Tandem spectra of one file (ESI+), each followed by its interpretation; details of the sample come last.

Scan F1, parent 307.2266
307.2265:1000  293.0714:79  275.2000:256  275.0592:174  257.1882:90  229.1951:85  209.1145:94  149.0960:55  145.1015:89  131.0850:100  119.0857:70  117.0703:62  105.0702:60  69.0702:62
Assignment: Main product ions: 275.2000 C18H27O2+, 229.1951 C17H25+, 145.1015 C11H13+, 131.0850 C10H11+. Ion formula C19H31O3+; adduct and structure open. Observed at 11.3 min. Collision energy 32.

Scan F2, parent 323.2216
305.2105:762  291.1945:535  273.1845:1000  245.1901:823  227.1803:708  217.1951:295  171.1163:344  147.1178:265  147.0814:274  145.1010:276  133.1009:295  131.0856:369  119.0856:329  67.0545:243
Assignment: Fragment formulas: 305.2105 C19H29O3+, 273.1845 C18H25O2+, 245.1901 C17H25O+, 227.1803 C17H23+. Ion formula C19H31O4+; adduct and structure open. Observed at 11.2 min. Collision energy 32.

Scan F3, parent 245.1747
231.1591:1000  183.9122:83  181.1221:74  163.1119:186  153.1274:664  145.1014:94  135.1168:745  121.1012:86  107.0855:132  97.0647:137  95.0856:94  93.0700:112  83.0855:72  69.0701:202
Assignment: Fragment formulas: 231.1591 C12H23O4+, 135.1168 C10H15+. Ion C13H25O4+, likely [M+H]+ of C13H24O4; structure open. Observed at 11.3 min. Collision energy 32.
Structure candidates for C13H24O4 [M+H]+, most likely first: Dimethyl undecanedioate, COC(=O)CCCCCCCCCC(=O)OC, p=0.14; 12-methoxy-12-oxododecanoic acid, COC(=O)CCCCCCCCCCC(=O)O, p=0.04; something else, p=0.82

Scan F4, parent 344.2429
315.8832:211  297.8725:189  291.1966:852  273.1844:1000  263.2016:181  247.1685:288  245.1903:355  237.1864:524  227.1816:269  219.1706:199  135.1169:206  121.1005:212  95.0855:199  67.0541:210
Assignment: Ion C18H34NO5+, likely [M+NH4]+ of C18H30O5; structure open. Observed at 11.3 min. Collision energy 32.

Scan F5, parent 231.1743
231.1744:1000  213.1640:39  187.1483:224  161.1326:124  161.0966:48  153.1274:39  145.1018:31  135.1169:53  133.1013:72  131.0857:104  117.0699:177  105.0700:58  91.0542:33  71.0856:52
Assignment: Peaks explained: 187.1483 C14H19+, 161.1326 C12H17+, 131.0857 C10H11+, 117.0699 C9H9+. Ion formula C16H23O+; adduct and structure open. Observed at 11.3 min. Collision energy 32.

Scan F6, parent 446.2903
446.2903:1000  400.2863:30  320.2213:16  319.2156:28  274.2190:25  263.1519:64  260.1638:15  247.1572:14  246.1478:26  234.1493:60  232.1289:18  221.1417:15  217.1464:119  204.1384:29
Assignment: Ion formula C26H40NO5+; adduct and structure open. Observed at 11.0 min. Collision energy 32.

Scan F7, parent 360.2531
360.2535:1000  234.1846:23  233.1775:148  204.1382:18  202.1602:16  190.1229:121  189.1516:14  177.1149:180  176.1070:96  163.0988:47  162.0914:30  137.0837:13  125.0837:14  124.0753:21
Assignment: Fragment formulas: 190.1229 C12H16NO+, 176.1070 C11H14NO+. Ion formula C22H34NO3+; adduct and structure open. Observed at 11.0 min. Collision energy 32.

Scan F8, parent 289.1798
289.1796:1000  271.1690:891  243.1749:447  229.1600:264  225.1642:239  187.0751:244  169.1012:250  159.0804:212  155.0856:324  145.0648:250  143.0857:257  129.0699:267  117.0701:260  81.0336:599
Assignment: Peaks explained: 271.1690 C18H23O2+, 155.0856 C12H11+, 129.0699 C10H9+, 81.0336 C5H5O+. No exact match. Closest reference: Arbaprostil, CCCCCC(C)(O)C=CC1C(O)CC(=O)C1CC=CCCCC(=O)O ([M+H-2H2O]+ 331.2268), shifted by -42.0470 (-C3H6). That gives C18H25O3+. Treat the relationship as a lead only. Observed at 11.1 min. Collision energy 32.

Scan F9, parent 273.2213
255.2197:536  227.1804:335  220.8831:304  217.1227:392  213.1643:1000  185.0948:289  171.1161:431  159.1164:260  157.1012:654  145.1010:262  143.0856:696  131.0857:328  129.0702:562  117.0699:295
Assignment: Main product ions: 227.1804 C17H23+, 213.1643 C16H21+, 171.1161 C13H15+, 157.1012 C12H13+, 143.0856 C11H11+, 129.0702 C10H9+. Ion formula C19H29O+; adduct and structure open. Observed at 11.1 min. Collision energy 32.

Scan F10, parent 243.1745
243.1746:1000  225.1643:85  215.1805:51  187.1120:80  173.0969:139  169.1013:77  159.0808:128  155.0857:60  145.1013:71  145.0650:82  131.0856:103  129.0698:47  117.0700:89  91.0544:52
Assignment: Peaks explained: 173.0969 C12H13O+, 159.0808 C11H11O+. Ion formula C17H23O+; adduct and structure open. Observed at 11.2 min. Collision energy 32.

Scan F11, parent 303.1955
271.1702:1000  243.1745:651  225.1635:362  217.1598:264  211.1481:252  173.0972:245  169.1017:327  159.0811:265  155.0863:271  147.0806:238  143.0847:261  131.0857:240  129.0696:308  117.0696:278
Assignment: Peaks explained: 271.1702 C18H23O2+, 243.1745 C17H23O+, 225.1635 C17H21+. Ion formula C19H27O3+; adduct and structure open. Observed at 11.2 min. Collision energy 32.

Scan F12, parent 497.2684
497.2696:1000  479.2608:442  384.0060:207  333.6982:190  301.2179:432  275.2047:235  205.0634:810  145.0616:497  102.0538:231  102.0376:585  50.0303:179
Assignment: Ion formula C25H41N2O6S+; adduct and structure open. Observed at 11.2 min. Collision energy 32.
Structure candidates, most likely first: LTD4, CCCCCC=CCC=CC=CC=CC(SCC(N)C(=O)NCC(=O)O)C(O)CCCC(=O)O as [M+H]+, p=0.10; 14,15-HxA3-D(11S), CCCCCC(O)C(C=CC(O)CC=CCC=CCCCC(=O)O)SCC(N)C(=O)NCC(=O)O as [M+H-H2O]+, p=0.03; something else, p=0.87

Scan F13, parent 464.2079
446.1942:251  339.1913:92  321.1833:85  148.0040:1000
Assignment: Ion C22H35NNaO6S+, likely [M+Na]+ of C22H35NO6S; structure open. Observed at 10.9 min. Collision energy 32.

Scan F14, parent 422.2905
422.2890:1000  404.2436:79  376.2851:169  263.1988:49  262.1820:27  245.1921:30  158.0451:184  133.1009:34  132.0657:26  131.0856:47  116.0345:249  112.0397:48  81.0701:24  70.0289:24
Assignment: Main product ions: 376.2851 C23H38NO3+, 158.0451 C6H8NO4+, 133.1009 C10H13+, 131.0856 C10H11+, 116.0345 C4H6NO3+, 112.0397 C5H6NO2+. Ion formula probably C24H40NO5+. Observed at 11.2 min. Collision energy 32.

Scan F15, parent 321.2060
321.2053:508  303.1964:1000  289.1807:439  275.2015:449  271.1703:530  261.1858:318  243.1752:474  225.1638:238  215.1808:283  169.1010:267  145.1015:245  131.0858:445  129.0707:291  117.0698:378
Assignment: Fragments: 303.1964 C19H27O3+, 271.1703 C18H23O2+, 243.1752 C17H23O+. Ion formula C19H29O4+; adduct and structure open. Observed at 11.2 min. Collision energy 32.

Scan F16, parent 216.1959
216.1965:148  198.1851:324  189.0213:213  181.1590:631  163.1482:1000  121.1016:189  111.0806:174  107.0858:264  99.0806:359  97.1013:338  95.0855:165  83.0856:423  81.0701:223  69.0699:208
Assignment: Peaks explained: 181.1590 C12H21O+, 163.1482 C12H19+, 83.0856 C6H11+. Ion formula C12H26NO2+; adduct and structure open. Observed at 11.1 min. Collision energy 32.

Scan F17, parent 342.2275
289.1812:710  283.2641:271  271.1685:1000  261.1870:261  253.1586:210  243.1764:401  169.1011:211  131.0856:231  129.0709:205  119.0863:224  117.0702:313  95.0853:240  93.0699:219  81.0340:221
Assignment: Assigned ions: 271.1685 C18H23O2+, 117.0702 C9H9+. Ion C18H32NO5+, likely [M+NH4]+ of C18H28O5; structure open. Observed at 11.2 min. Collision energy 32.
Structure candidates for C18H28O5 [M+NH4]+, most likely first: 2,3-dinor-prostaglandin E2, CCCCCC(O)C=CC1C(O)CC(=O)C1CC=CCC(=O)O, p=0.24; something else, p=0.76

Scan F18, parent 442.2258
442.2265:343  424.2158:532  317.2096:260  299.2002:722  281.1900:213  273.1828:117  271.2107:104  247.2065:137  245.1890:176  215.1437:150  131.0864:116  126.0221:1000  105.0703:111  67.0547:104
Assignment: Fragment formulas: 424.2158 C22H34NO5S+, 299.2002 C20H27O2+, 126.0221 C2H8NO3S+. Ion formula C22H36NO6S+; adduct and structure open. Observed at 10.9 min. Collision energy 32.

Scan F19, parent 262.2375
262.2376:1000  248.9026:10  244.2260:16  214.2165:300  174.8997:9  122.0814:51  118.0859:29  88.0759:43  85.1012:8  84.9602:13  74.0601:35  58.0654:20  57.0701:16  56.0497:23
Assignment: Main product ions: 214.2165 C13H28NO+, 122.0814 C4H12NO3+, 118.0859 C5H12NO2+, 88.0759 C4H10NO+, 74.0601 C3H8NO+, 56.0497 C3H6N+. Ion formula C14H32NO3+; adduct and structure open. Observed at 10.9 min. Collision energy 32.

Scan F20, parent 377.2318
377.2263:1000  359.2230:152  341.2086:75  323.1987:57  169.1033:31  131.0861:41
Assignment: No confident match or formula. Observed at 10.9 min. Collision energy 32.

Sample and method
Acquired on: Thermo Q Exactive HF-X Orbitrap
Sample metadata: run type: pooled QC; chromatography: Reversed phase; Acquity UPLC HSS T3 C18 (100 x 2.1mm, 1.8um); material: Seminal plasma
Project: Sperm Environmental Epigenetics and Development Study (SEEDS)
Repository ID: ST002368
